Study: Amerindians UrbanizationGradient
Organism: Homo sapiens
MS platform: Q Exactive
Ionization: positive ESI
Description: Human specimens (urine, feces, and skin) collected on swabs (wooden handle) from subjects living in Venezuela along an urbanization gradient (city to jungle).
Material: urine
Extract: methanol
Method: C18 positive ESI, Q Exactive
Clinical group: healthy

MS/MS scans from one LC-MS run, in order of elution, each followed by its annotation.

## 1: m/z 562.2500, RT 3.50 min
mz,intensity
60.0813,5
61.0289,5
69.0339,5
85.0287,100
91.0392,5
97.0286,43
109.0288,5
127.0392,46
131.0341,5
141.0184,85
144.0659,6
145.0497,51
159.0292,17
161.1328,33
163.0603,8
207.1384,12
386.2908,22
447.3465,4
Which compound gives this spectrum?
C25H40NO13+; most likely C25H36O13 as [M+NH4]+. No structure assigned. Class: Organooxygen compounds. Estimated probability 0.99.

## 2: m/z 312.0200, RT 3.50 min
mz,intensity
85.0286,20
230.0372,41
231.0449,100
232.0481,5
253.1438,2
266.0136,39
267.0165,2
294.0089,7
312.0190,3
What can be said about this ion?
C14H12Cl2NO3+; most likely C14H11Cl2NO3 as [M+H]+. No structure assigned. Class: Benzene and substituted derivatives. Estimated probability 0.99.
Chance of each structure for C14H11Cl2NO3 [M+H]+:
4`-Hydroxy Diclofenac, O=C(O)Cc1ccccc1Nc1c(Cl)cc(O)cc1Cl: 0.30
5-Hydroxy Diclofenac, O=C(O)Cc1cc(O)ccc1Nc1c(Cl)cccc1Cl: 0.10
3'-hydroxydiclofenac, O=C(O)Cc1ccccc1Nc1c(Cl)ccc(O)c1Cl: 0.08
other: 0.52

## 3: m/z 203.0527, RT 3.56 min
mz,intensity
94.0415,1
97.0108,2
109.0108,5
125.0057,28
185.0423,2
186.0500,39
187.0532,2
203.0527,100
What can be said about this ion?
[M+H]+, C12H10OS, O=S(c1ccccc1)c1ccccc1, Diphenylsulfoxide [level 2]. Class: Benzenoids > Benzene and substituted derivatives.

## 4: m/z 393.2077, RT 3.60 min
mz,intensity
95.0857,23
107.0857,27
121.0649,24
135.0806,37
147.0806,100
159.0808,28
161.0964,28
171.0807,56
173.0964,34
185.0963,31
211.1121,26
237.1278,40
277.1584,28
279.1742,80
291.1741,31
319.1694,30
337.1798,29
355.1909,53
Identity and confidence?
Level 2: Dexamethasone | C22H29FO5 | [M+H]+ | CC12C=CC(=O)C=C1CCC1C3CC(C)C(O)(C(=O)CO)C3(C)CC(O)C12F Could also be CC1CC2C3CC=C4CC(=O)C=CC4(C)C3(F)C(O)CC2(C)C1(O)C(=O)CO. Belongs to Lipids and lipid-like molecules > Steroids and steroid derivatives.

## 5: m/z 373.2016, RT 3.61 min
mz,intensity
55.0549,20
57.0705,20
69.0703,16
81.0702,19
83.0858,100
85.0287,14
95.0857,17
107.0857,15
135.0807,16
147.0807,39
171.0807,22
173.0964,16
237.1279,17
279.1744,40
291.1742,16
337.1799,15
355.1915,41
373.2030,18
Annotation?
Composition C22H29O5+; not identified further. Estimated probability 1.00.

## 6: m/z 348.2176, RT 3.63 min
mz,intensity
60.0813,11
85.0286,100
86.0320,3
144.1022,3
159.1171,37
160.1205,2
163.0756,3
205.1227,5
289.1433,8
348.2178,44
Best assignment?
Composition C20H30NO4+; not identified further. Class: Fatty Acyls. Estimated probability 1.00.

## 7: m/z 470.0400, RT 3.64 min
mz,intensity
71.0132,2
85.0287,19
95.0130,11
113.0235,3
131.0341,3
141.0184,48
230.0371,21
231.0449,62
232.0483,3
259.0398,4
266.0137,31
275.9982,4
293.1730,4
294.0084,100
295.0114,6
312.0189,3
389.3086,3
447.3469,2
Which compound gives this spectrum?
Composition C20H18Cl2NO8+; not identified further. Class: Organooxygen compounds. Estimated probability 0.97.

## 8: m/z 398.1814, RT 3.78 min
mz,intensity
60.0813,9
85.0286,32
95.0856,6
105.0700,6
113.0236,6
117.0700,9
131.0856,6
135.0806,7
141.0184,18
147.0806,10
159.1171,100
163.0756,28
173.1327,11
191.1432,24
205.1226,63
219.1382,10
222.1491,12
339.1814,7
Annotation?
C19H28NO8+; most likely C19H24O8 as [M+NH4]+. No structure assigned. Class: Organooxygen compounds. Estimated probability 0.96.

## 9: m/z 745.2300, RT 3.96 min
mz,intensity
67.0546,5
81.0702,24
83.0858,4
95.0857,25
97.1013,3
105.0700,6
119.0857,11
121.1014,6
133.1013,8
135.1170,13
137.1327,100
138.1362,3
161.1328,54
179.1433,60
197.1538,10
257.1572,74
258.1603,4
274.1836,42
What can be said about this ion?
Level 4: C23H45N4O21S+.

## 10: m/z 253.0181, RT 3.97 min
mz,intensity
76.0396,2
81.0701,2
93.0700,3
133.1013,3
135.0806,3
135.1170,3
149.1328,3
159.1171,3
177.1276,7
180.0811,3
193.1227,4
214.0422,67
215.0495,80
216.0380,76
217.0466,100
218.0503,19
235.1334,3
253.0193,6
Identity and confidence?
Not annotated.

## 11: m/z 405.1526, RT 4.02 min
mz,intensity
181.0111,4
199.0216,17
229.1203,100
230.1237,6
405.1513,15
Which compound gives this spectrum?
C19H26NaO8+; most likely C19H26O8 as [M+Na]+. No structure assigned. Class: Organooxygen compounds. Estimated probability 0.99.
Chance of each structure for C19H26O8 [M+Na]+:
CC(C)Cc1ccc(C(C)C(=O)OC2OC(C(=O)O)C(O)C(O)C2O)cc1: 0.48
other: 0.52

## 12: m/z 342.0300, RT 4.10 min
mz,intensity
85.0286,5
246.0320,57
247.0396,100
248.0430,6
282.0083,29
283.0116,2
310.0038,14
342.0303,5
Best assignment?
C15H14Cl2NO4+; most likely C15H13Cl2NO4 as [M+H]+. No structure assigned. Estimated probability 0.98.
Chance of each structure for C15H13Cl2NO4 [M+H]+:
COC(=O)Cc1cc(O)ccc1Nc1c(Cl)cc(O)cc1Cl (in silico): 0.24
other: 0.76

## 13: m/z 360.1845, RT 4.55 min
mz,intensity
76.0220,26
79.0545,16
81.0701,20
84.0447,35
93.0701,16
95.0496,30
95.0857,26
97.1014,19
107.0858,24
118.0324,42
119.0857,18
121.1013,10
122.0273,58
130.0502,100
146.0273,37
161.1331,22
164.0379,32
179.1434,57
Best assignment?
C17H30NO5S+; most likely C17H29NO5S as [M+H]+. No structure assigned. Class: Carboxylic acids and derivatives. Estimated probability 0.81.
Chance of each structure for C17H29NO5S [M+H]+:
CCCCCCCC=CC(CC(=O)O)SCC(NC(C)=O)C(=O)O (in silico): 0.10
CCCCCCCCC1OC(=O)CC1SCC(NC(C)=O)C(=O)O (in silico): 0.03
other: 0.87

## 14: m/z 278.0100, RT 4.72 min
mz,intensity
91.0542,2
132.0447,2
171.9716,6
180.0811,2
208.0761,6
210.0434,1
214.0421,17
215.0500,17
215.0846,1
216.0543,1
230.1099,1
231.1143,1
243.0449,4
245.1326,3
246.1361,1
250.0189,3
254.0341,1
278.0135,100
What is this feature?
Unknown.

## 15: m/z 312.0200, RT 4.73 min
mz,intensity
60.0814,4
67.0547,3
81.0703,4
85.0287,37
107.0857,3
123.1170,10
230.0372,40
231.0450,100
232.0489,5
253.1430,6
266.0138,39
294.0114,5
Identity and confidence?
C14H12Cl2NO3+; most likely C14H11Cl2NO3 as [M+H]+. No structure assigned. Class: Benzene and substituted derivatives. Estimated probability 0.97.
Chance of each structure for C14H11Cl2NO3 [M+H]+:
4`-Hydroxy Diclofenac, O=C(O)Cc1ccccc1Nc1c(Cl)cc(O)cc1Cl: 0.30
5-Hydroxy Diclofenac, O=C(O)Cc1cc(O)ccc1Nc1c(Cl)cccc1Cl: 0.10
3'-hydroxydiclofenac, O=C(O)Cc1ccccc1Nc1c(Cl)ccc(O)c1Cl: 0.08
other: 0.52

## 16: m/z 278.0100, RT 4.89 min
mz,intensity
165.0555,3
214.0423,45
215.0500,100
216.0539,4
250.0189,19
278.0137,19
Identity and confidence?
No annotation.

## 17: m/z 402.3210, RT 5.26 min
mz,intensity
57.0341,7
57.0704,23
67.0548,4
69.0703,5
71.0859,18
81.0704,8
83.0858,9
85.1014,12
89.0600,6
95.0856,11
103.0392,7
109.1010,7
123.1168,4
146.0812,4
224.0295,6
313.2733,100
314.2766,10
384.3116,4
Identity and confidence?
Composition C22H44NO5+; not identified further. Class: Carboxylic acids and derivatives. Estimated probability 0.93.

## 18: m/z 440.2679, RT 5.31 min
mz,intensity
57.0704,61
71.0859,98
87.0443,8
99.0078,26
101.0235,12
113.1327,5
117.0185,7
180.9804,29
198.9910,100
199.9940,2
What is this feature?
Neutral formula C20H38O7S ([M+NH4]+); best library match Docusate, SMILES CCCCC(CC)COC(=O)CC(C(=O)OCC(CC)CCCC)S(=O)(=O)O. Compound class: Fatty Acyls.

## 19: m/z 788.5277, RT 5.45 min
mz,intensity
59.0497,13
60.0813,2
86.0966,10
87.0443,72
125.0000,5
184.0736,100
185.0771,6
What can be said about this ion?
The ion is best explained as C45H75NO8P+.

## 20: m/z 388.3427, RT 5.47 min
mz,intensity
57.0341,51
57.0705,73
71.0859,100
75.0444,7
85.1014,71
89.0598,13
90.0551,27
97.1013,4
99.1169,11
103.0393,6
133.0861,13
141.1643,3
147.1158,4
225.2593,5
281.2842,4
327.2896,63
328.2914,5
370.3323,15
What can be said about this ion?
C22H46NO4+; most likely C22H45NO4 as [M+H]+. No structure assigned. Estimated probability 0.94.

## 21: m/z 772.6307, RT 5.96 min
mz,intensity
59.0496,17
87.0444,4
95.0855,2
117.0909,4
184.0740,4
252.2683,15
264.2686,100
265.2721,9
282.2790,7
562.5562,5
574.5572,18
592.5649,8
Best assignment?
C44H86NO9+; most likely C44H85NO9 as [M+H]+. No structure assigned. Estimated probability 0.97.

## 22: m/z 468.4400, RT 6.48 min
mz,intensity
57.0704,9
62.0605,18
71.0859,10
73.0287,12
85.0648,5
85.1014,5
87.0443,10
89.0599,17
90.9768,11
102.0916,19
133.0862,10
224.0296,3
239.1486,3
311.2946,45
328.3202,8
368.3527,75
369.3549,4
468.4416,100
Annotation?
C29H58NO3+; most likely C29H57NO3 as [M+H]+. No structure assigned. Class: Fatty Acyls. Estimated probability 0.91.
Chance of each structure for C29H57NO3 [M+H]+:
CCCCCCCCCCCCCCCCCC(=O)OCCN1C(C)(C)CC(O)CC1(C)C: 0.50
other: 0.50

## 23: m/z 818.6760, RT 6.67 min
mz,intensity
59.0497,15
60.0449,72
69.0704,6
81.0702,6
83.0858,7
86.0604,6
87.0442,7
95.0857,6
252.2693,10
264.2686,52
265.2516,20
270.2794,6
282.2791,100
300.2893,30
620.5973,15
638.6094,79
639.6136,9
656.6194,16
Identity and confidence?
C46H92NO10+; most likely C46H91NO10 as [M+H]+. No structure assigned. Class: Sphingolipids. Estimated probability 0.97.

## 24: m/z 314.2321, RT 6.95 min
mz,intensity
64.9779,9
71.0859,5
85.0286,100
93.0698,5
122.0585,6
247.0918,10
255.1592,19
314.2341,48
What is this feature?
Composition C17H32NO4+; not identified further. Class: Fatty Acyls. Estimated probability 1.00.

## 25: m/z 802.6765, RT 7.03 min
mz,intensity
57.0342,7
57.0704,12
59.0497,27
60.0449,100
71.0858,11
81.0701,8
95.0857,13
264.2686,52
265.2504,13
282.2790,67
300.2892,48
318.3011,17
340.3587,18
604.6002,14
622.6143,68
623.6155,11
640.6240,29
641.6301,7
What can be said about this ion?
C46H92NO9+; most likely C46H91NO9 as [M+H]+. No structure assigned. Class: Fatty Acyls. Estimated probability 0.95.

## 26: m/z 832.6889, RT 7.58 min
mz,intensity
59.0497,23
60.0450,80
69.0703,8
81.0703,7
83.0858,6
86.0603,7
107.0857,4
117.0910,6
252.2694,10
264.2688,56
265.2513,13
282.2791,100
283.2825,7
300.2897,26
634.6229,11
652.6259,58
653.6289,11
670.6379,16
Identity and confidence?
C47H94NO10+; most likely C47H93NO10 as [M+H]+. No structure assigned. Class: Sphingolipids. Estimated probability 0.97.
